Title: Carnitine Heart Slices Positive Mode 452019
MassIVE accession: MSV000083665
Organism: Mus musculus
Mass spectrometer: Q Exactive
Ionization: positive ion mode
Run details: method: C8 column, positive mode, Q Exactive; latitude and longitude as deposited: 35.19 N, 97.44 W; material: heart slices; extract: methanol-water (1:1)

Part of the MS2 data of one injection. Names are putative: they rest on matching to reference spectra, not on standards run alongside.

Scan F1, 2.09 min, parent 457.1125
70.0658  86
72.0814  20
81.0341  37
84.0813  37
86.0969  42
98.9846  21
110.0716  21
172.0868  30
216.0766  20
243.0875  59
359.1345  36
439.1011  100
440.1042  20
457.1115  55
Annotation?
Tentative: flavin mononucleotide (C17H21N4O9P, [M+H]+), Cc1cc2nc3c(=O)[nH]c(=O)nc-3n(CC(O)C(O)C(O)COP(=O)(O)O)c2cc1C, or a close isomer. Class: Nucleosides, nucleotides, and analogues / Flavin nucleotides.
Peaks:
  70.0658 = C4H8N+
  72.0814 = C4H10N+
  81.0341 = C5H5O+
  84.0813 = C5H10N+
  98.9846 = H4O4P+
  172.0868 = C10H10N3+
  359.1345 = C17H19N4O5+ (loss of H3PO4)
  439.1011 = C17H20N4O8P+ (loss of H2O)
  457.1115 = C17H22N4O9P+ precursor

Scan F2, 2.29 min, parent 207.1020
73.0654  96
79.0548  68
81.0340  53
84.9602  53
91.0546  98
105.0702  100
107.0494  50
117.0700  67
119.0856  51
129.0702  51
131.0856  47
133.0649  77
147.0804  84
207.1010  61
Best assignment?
Ion formula C12H15O3+; adduct and structure open.
Peaks:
  73.0654 = C4H9O+
  79.0548 = C6H7+
  81.0340 = C5H5O+
  91.0546 = C7H7+
  105.0702 = C8H9+
  107.0494 = C7H7O+
  117.0700 = C9H9+ (loss of C3H6O3)
  119.0856 = C9H11+ (loss of C3H4O3)
  129.0702 = C10H9+ (loss of C2H6O3)
  131.0856 = C10H11+ (loss of C2H4O3)
  133.0649 = C9H9O+ (loss of C3H6O2)
  147.0804 = C10H11O+ (loss of C2H4O2)
  207.1010 = C12H15O3+ precursor

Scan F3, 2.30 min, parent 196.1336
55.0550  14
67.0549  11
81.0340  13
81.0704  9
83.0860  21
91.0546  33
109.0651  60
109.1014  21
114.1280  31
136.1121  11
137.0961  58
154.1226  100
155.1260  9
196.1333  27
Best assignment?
Ion formula C11H18NO2+; adduct and structure open.
Peaks:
  55.0550 = C4H7+
  67.0549 = C5H7+
  81.0340 = C5H5O+
  81.0704 = C6H9+
  83.0860 = C6H11+
  91.0546 = C7H7+
  109.0651 = C7H9O+ (loss of C4H9NO)
  109.1014 = C8H13+ (loss of C3H5NO2)
  114.1280 = C7H16N+ (loss of C4H2O2)
  136.1121 = C9H14N+ (loss of C2H4O2)
  137.0961 = C9H13O+ (loss of C2H5NO)
  154.1226 = C9H16NO+ (loss of C2H2O)
  196.1333 = C11H18NO2+ precursor

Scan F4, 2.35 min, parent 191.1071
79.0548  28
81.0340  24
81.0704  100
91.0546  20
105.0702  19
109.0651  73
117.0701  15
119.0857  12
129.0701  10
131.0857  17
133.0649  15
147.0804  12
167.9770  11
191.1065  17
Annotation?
Ion formula C12H15O2+; adduct and structure open.
Peaks:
  79.0548 = C6H7+
  81.0340 = C5H5O+
  81.0704 = C6H9+
  91.0546 = C7H7+
  105.0702 = C8H9+ (loss of C4H6O2)
  109.0651 = C7H9O+ (loss of C5H6O)
  117.0701 = C9H9+ (loss of C3H6O2)
  119.0857 = C9H11+ (loss of C3H4O2)
  129.0701 = C10H9+ (loss of C2H6O2)
  131.0857 = C10H11+ (loss of C2H4O2)
  133.0649 = C9H9O+ (loss of C3H6O)
  147.0804 = C10H11O+ (loss of C2H4O)
  191.1065 = C12H15O2+ precursor

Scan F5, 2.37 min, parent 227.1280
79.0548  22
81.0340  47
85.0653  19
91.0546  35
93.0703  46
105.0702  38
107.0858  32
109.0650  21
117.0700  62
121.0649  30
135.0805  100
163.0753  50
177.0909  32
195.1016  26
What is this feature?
Likely formula C12H18O4 ([M+H]+, ion C12H19O4+).
Candidates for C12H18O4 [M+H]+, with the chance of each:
  0.12 dimethyl (2E,8E)-deca-2,8-dienedioate, COC(=O)C=CCCCCC=CC(=O)OC
  0.04 C=C(C=O)C1CCC2C(OC)OC(OC)C12
  0.03 COC(=O)C1=COC(OC)C2C(C)CCC12
  0.81 none of these
Peaks:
  79.0548 = C6H7+
  81.0340 = C5H5O+
  85.0653 = C5H9O+
  91.0546 = C7H7+
  93.0703 = C7H9+
  105.0702 = C8H9+
  107.0858 = C8H11+
  109.0650 = C7H9O+
  117.0700 = C9H9+
  121.0649 = C8H9O+
  135.0805 = C9H11O+ (loss of C3H8O3)
  163.0753 = C10H11O2+ (loss of C2H8O2)
  177.0909 = C11H13O2+ (loss of CH6O2)
  195.1016 = C11H15O3+ (loss of CH4O)

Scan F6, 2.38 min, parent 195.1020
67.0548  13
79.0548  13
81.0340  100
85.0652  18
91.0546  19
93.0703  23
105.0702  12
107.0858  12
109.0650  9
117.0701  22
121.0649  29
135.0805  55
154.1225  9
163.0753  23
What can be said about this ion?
Ion formula C11H15O3+; adduct and structure open. Possibly an in-source product of F5.
Peaks:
  67.0548 = C5H7+
  79.0548 = C6H7+
  81.0340 = C5H5O+
  85.0652 = C5H9O+
  91.0546 = C7H7+
  93.0703 = C7H9+
  105.0702 = C8H9+ (loss of C3H6O3)
  107.0858 = C8H11+ (loss of C3H4O3)
  109.0650 = C7H9O+ (loss of C4H6O2)
  117.0701 = C9H9+ (loss of C2H6O3)
  121.0649 = C8H9O+ (loss of C3H6O2)
  135.0805 = C9H11O+ (loss of C2H4O2)
  163.0753 = C10H11O2+ (loss of CH4O)

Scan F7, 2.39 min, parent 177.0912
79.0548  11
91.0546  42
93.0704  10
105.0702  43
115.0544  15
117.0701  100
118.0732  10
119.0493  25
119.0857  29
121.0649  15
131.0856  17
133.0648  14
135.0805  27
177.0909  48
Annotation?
Ion formula C11H13O2+; adduct and structure open. Co-elutes with F5, which gives this ion as a fragment: possibly formed in the source.
Peaks:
  79.0548 = C6H7+ (loss of C5H6O2)
  91.0546 = C7H7+ (loss of C4H6O2)
  93.0704 = C7H9+ (loss of C4H4O2)
  105.0702 = C8H9+ (loss of C3H4O2)
  115.0544 = C9H7+ (loss of C2H6O2)
  117.0701 = C9H9+ (loss of C2H4O2)
  119.0493 = C8H7O+ (loss of C3H6O)
  119.0857 = C9H11+ (loss of C2H2O2)
  121.0649 = C8H9O+ (loss of C3H4O)
  131.0856 = C10H11+ (loss of CH2O2)
  133.0648 = C9H9O+ (loss of C2H4O)
  135.0805 = C9H11O+ (loss of C2H2O)
  177.0909 = C11H13O2+ precursor

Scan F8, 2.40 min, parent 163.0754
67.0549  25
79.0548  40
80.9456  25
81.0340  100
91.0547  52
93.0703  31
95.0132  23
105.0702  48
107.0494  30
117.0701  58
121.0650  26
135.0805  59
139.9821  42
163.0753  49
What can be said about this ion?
Ion formula C10H11O2+; adduct and structure open. Possibly an in-source product of F5.
Peaks:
  67.0549 = C5H7+ (loss of C5H4O2)
  79.0548 = C6H7+ (loss of C4H4O2)
  81.0340 = C5H5O+ (loss of C5H6O)
  91.0547 = C7H7+ (loss of C3H4O2)
  93.0703 = C7H9+ (loss of C3H2O2)
  95.0132 = C5H3O2+ (loss of C5H8)
  105.0702 = C8H9+ (loss of C2H2O2)
  107.0494 = C7H7O+ (loss of C3H4O)
  117.0701 = C9H9+ (loss of CH2O2)
  121.0650 = C8H9O+ (loss of C2H2O)
  135.0805 = C9H11O+ (loss of CO)
  163.0753 = C10H11O2+ precursor

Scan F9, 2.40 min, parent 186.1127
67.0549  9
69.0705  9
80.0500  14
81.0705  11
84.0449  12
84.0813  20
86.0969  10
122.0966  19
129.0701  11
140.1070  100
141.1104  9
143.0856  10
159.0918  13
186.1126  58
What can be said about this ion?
Ion formula C9H16NO3+; adduct and structure open.
Peaks:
  67.0549 = C5H7+
  69.0705 = C5H9+
  80.0500 = C5H6N+
  81.0705 = C6H9+
  84.0449 = C4H6NO+
  84.0813 = C5H10N+
  86.0969 = C5H12N+
  122.0966 = C8H12N+ (loss of CH2O2 + H2O)
  140.1070 = C8H14NO+ (loss of CH2O2)
  186.1126 = C9H16NO3+ precursor

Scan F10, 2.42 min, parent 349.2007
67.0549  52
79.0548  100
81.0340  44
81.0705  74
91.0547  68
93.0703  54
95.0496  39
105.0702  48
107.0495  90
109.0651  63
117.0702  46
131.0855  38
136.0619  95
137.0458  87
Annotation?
Ion formula C20H29O5+; adduct and structure open.
Peaks:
  67.0549 = C5H7+
  79.0548 = C6H7+
  81.0340 = C5H5O+
  81.0705 = C6H9+
  91.0547 = C7H7+
  93.0703 = C7H9+
  95.0496 = C6H7O+
  105.0702 = C8H9+
  107.0495 = C7H7O+
  109.0651 = C7H9O+
  117.0702 = C9H9+
  131.0855 = C10H11+
  137.0458 = C4H9O5+

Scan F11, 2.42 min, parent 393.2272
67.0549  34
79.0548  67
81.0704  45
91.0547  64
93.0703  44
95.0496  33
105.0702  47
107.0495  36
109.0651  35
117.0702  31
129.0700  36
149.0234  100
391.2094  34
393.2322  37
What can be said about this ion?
Precursor ion composition C22H33O6+; no structure assigned.
Peaks:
  67.0549 = C5H7+
  79.0548 = C6H7+
  81.0704 = C6H9+
  91.0547 = C7H7+
  93.0703 = C7H9+
  95.0496 = C6H7O+
  105.0702 = C8H9+
  107.0495 = C7H7O+
  109.0651 = C7H9O+
  117.0702 = C9H9+
  129.0700 = C10H9+
  149.0234 = C8H5O3+
  393.2322 = C22H33O6+ precursor

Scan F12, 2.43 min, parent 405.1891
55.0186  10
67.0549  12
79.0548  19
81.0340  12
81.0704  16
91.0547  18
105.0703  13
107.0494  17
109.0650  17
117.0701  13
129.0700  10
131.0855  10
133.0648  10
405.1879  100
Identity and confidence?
Formula C20H30O7 ([M+Na]+), rings plus double bonds: 6. No structure assigned.
Peaks:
  55.0186 = C3H3O+
  67.0549 = C5H7+
  79.0548 = C6H7+
  81.0340 = C5H5O+
  81.0704 = C6H9+
  91.0547 = C7H7+
  105.0703 = C8H9+
  107.0494 = C7H7O+
  109.0650 = C7H9O+
  117.0701 = C9H9+
  129.0700 = C10H9+
  131.0855 = C10H11+
  133.0648 = C9H9O+
  405.1879 = C20H30NaO7+ precursor

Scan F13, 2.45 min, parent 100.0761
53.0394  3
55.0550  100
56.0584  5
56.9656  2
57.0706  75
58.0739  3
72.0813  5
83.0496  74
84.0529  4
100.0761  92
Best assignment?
Ion formula C5H10NO+; adduct and structure open.
Peaks:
  55.0550 = C4H7+ (loss of CH3NO)
  57.0706 = C4H9+ (loss of HNCO)
  72.0813 = C4H10N+ (loss of CO)
  83.0496 = C5H7O+ (loss of NH3)
  100.0761 = C5H10NO+ precursor

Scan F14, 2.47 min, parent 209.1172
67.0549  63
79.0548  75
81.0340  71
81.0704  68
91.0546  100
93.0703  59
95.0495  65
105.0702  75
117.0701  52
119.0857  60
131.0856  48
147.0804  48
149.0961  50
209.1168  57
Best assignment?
Ion formula C12H17O3+; adduct and structure open. May be an in-source fragment.
Peaks:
  67.0549 = C5H7+
  79.0548 = C6H7+
  81.0340 = C5H5O+
  81.0704 = C6H9+
  91.0546 = C7H7+
  93.0703 = C7H9+
  95.0495 = C6H7O+
  105.0702 = C8H9+
  117.0701 = C9H9+ (loss of C3H8O3)
  119.0857 = C9H11+ (loss of C3H6O3)
  131.0856 = C10H11+ (loss of C2H6O3)
  147.0804 = C10H11O+ (loss of C2H6O2)
  149.0961 = C10H13O+ (loss of C2H4O2)
  209.1168 = C12H17O3+ precursor

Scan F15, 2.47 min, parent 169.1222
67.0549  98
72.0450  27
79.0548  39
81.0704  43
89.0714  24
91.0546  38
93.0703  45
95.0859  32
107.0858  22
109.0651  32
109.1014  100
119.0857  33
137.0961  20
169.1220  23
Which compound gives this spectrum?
Ion formula C10H17O2+; adduct and structure open.
Peaks:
  67.0549 = C5H7+
  79.0548 = C6H7+ (loss of C4H10O2)
  81.0704 = C6H9+ (loss of C4H8O2)
  91.0546 = C7H7+ (loss of C3H10O2)
  93.0703 = C7H9+ (loss of C3H8O2)
  95.0859 = C7H11+ (loss of C3H6O2)
  107.0858 = C8H11+ (loss of C2H6O2)
  109.0651 = C7H9O+ (loss of C3H8O)
  109.1014 = C8H13+ (loss of C2H4O2)
  119.0857 = C9H11+ (loss of CH6O2)
  137.0961 = C9H13O+ (loss of CH4O)
  169.1220 = C10H17O2+ precursor

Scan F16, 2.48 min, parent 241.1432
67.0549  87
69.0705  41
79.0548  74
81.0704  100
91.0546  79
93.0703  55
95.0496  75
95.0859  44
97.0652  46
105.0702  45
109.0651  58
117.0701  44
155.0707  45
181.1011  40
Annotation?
Ion formula C13H21O4+; adduct and structure open.
Peaks:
  67.0549 = C5H7+
  69.0705 = C5H9+
  79.0548 = C6H7+
  81.0704 = C6H9+
  91.0546 = C7H7+
  93.0703 = C7H9+
  95.0496 = C6H7O+
  95.0859 = C7H11+
  97.0652 = C6H9O+
  105.0702 = C8H9+
  109.0651 = C7H9O+
  117.0701 = C9H9+
  155.0707 = C8H11O3+ (loss of C5H10O)

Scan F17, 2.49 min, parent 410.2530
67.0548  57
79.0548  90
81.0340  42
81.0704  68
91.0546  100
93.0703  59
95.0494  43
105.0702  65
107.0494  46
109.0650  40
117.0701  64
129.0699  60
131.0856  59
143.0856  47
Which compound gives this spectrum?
Ion formula C22H36NO6+; adduct and structure open.
Peaks:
  67.0548 = C5H7+
  79.0548 = C6H7+
  81.0340 = C5H5O+
  81.0704 = C6H9+
  91.0546 = C7H7+
  93.0703 = C7H9+
  95.0494 = C6H7O+
  105.0702 = C8H9+
  107.0494 = C7H7O+
  109.0650 = C7H9O+
  117.0701 = C9H9+
  129.0699 = C10H9+
  131.0856 = C10H11+
  143.0856 = C11H11+

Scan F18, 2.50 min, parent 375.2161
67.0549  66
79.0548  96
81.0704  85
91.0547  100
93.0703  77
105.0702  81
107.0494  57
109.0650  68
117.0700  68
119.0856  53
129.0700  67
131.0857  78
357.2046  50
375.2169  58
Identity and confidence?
Ion formula C22H31O5+; adduct and structure open.
Peaks:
  67.0549 = C5H7+
  79.0548 = C6H7+
  81.0704 = C6H9+
  91.0547 = C7H7+
  93.0703 = C7H9+
  105.0702 = C8H9+
  107.0494 = C7H7O+
  109.0650 = C7H9O+
  117.0700 = C9H9+
  119.0856 = C9H11+
  129.0700 = C10H9+
  131.0857 = C10H11+
  375.2169 = C22H31O5+ precursor

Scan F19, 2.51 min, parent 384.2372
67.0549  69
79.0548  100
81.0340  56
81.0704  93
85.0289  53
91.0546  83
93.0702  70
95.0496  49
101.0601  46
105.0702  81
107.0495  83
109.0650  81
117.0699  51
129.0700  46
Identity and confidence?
Ion formula C20H34NO6+; adduct and structure open.
Peaks:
  67.0549 = C5H7+
  79.0548 = C6H7+
  81.0340 = C5H5O+
  81.0704 = C6H9+
  85.0289 = C4H5O2+
  91.0546 = C7H7+
  93.0702 = C7H9+
  95.0496 = C6H7O+
  101.0601 = C5H9O2+
  105.0702 = C8H9+
  107.0495 = C7H7O+
  109.0650 = C7H9O+
  117.0699 = C9H9+
  129.0700 = C10H9+

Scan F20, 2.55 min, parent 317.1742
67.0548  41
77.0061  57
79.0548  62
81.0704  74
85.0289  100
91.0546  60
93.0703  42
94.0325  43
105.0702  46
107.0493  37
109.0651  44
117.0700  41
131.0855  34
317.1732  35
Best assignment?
Level 3: related to the [M+H-H2O]+ ion of 5-[2-(furan-3-yl)ethyl]-8-hydroxy-5,6,8a-trimethyl-3,4,4a,6,7,8-hexahydronaphthalene-1-carboxylic acid, CC1CC(O)C2(C)C(C(=O)O)=CCCC2C1(C)CCc1ccoc1, with +O -CH2 (+1.9793 Da). (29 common, 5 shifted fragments) That gives C19H25O4+. Treat the relationship as a lead only.
Peaks:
  67.0548 = C5H7+
  79.0548 = C6H7+
  81.0704 = C6H9+
  85.0289 = C4H5O2+
  91.0546 = C7H7+
  93.0703 = C7H9+
  105.0702 = C8H9+
  107.0493 = C7H7O+
  109.0651 = C7H9O+
  117.0700 = C9H9+
  131.0855 = C10H11+
  317.1732 = C19H25O4+ precursor

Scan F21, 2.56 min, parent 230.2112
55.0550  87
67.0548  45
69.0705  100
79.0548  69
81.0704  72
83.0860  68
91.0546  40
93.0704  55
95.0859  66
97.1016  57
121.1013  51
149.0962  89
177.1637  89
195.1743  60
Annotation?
Likely formula C13H24O2 ([M+NH4]+, ion C13H28NO2+).
Peaks:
  55.0550 = C4H7+
  67.0548 = C5H7+
  69.0705 = C5H9+
  79.0548 = C6H7+
  81.0704 = C6H9+
  83.0860 = C6H11+
  91.0546 = C7H7+
  93.0704 = C7H9+
  95.0859 = C7H11+
  97.1016 = C7H13+
  121.1013 = C9H13+
  177.1637 = C13H21+ (loss of 2 H2O + NH3)
  195.1743 = C13H23O+ (loss of H2O + NH3)

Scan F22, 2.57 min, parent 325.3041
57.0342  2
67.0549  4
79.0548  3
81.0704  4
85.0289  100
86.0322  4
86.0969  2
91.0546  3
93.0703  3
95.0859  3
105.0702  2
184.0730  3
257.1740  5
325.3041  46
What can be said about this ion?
Unknown.

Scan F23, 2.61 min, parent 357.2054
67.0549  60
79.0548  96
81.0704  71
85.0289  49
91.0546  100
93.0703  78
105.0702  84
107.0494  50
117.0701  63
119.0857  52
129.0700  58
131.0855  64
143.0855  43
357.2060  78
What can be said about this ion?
Ion formula C22H29O4+; adduct and structure open.
Peaks:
  67.0549 = C5H7+
  79.0548 = C6H7+
  81.0704 = C6H9+
  85.0289 = C4H5O2+
  91.0546 = C7H7+
  93.0703 = C7H9+
  105.0702 = C8H9+
  107.0494 = C7H7O+
  117.0701 = C9H9+
  119.0857 = C9H11+
  129.0700 = C10H9+
  131.0855 = C10H11+
  143.0855 = C11H11+
  357.2060 = C22H29O4+ precursor

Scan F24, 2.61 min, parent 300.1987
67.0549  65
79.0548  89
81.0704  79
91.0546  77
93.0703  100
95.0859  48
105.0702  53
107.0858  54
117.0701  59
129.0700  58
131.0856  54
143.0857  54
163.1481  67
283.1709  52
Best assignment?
Ion formula C16H30NO2S+; adduct and structure open.
Peaks:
  67.0549 = C5H7+
  79.0548 = C6H7+
  81.0704 = C6H9+
  91.0546 = C7H7+
  93.0703 = C7H9+
  95.0859 = C7H11+
  105.0702 = C8H9+
  107.0858 = C8H11+
  117.0701 = C9H9+
  129.0700 = C10H9+
  131.0856 = C10H11+
  143.0857 = C11H11+
  163.1481 = C12H19+

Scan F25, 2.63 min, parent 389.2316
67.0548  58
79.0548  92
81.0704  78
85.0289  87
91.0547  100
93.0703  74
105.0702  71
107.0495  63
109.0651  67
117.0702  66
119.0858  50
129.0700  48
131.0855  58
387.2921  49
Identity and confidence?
Ion formula C21H34NaO5+; adduct and structure open.
Peaks:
  67.0548 = C5H7+
  79.0548 = C6H7+
  81.0704 = C6H9+
  85.0289 = C4H5O2+
  91.0547 = C7H7+
  93.0703 = C7H9+
  105.0702 = C8H9+
  107.0495 = C7H7O+
  109.0651 = C7H9O+
  117.0702 = C9H9+
  119.0858 = C9H11+
  129.0700 = C10H9+
  131.0855 = C10H11+

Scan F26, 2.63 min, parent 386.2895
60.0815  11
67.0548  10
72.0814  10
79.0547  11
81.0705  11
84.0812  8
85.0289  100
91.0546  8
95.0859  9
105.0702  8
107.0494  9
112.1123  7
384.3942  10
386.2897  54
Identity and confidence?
Lipid: CAR 14:1;O (C21H39NO5, [M+H]+).
Peaks:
  60.0815 = C3H10N+
  67.0548 = C5H7+
  72.0814 = C4H10N+
  79.0547 = C6H7+
  81.0705 = C6H9+
  84.0812 = C5H10N+
  85.0289 = C4H5O2+
  91.0546 = C7H7+
  95.0859 = C7H11+
  105.0702 = C8H9+
  107.0494 = C7H7O+
  112.1123 = C7H14N+
  386.2897 = C21H40NO5+ precursor

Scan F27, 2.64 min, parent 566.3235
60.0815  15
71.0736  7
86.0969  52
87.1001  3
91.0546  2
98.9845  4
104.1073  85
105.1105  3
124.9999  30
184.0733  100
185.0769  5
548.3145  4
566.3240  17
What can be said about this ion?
Ion formula C28H50NNaO7P+; adduct and structure open. Likely class: Glycerophospholipids.
Peaks:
  60.0815 = C3H10N+
  86.0969 = C5H12N+
  104.1073 = C5H14NO+
  566.3240 = C28H50NNaO7P+ precursor

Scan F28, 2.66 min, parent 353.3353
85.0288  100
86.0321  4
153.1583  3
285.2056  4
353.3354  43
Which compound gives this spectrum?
No confident match or formula.

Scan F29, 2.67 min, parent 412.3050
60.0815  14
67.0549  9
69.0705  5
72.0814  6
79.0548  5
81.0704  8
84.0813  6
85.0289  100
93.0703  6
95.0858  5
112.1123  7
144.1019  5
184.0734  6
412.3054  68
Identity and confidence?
Fragments are those of a acylcarnitine. Mass fits CAR 16:2;O, C23H41NO5, as [M+H]+. The places of the oxygens and of any double bond are not determined.
Peaks:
  60.0815 = C3H10N+
  67.0549 = C5H7+
  69.0705 = C5H9+
  72.0814 = C4H10N+
  79.0548 = C6H7+
  81.0704 = C6H9+
  84.0813 = C5H10N+
  85.0289 = C4H5O2+
  93.0703 = C7H9+
  95.0858 = C7H11+
  112.1123 = C7H14N+
  144.1019 = C7H14NO2+
  412.3054 = C23H42NO5+ precursor

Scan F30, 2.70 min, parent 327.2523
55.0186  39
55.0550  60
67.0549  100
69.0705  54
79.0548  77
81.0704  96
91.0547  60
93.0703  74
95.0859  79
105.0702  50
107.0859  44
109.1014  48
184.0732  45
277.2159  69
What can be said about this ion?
Best formula C19H34O4 as [M+H]+; not identified further.
Peaks:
  55.0186 = C3H3O+
  55.0550 = C4H7+
  67.0549 = C5H7+
  69.0705 = C5H9+
  79.0548 = C6H7+
  81.0704 = C6H9+
  91.0547 = C7H7+
  93.0703 = C7H9+
  95.0859 = C7H11+
  105.0702 = C8H9+
  107.0859 = C8H11+
  109.1014 = C8H13+
  277.2159 = C18H29O2+ (loss of CH6O2)

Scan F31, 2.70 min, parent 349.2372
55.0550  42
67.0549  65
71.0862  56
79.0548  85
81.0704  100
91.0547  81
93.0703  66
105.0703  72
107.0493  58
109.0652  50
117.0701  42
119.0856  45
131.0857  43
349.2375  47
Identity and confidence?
Formula C21H32O4 ([M+H]+), rings plus double bonds: 6. No structure assigned.
Peaks:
  55.0550 = C4H7+
  67.0549 = C5H7+
  71.0862 = C5H11+
  79.0548 = C6H7+
  81.0704 = C6H9+
  91.0547 = C7H7+
  93.0703 = C7H9+
  105.0703 = C8H9+
  107.0493 = C7H7O+
  109.0652 = C7H9O+
  117.0701 = C9H9+
  119.0856 = C9H11+
  131.0857 = C10H11+
  349.2375 = C21H33O4+ precursor

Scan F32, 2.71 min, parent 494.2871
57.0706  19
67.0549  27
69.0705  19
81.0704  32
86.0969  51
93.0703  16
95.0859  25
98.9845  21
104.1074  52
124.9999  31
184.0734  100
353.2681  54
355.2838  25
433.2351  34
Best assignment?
Ion formula C23H45NO8P+; adduct and structure open. This ion alone may not settle the call.
Peaks:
  57.0706 = C4H9+
  67.0549 = C5H7+
  69.0705 = C5H9+
  81.0704 = C6H9+
  86.0969 = C5H12N+
  93.0703 = C7H9+
  95.0859 = C7H11+
  98.9845 = H4O4P+
  104.1074 = C5H14NO+
  124.9999 = C2H6O4P+
  184.0734 = C5H15NO4P+
  353.2681 = C21H37O4+
  355.2838 = C21H39O4+
  433.2351 = C21H38O7P+ (loss of C2H7NO)

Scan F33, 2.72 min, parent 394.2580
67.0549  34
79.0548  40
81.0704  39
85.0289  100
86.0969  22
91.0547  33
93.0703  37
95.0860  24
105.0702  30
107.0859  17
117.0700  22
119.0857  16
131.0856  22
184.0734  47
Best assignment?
Level 3: CAR 15:4;O | C22H35NO5 | [M+H]+.
Peaks:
  67.0549 = C5H7+
  79.0548 = C6H7+
  81.0704 = C6H9+
  85.0289 = C4H5O2+
  86.0969 = C5H12N+
  91.0547 = C7H7+
  93.0703 = C7H9+
  95.0860 = C7H11+
  105.0702 = C8H9+
  107.0859 = C8H11+
  117.0700 = C9H9+
  119.0857 = C9H11+
  131.0856 = C10H11+
  184.0734 = C9H12O4+•
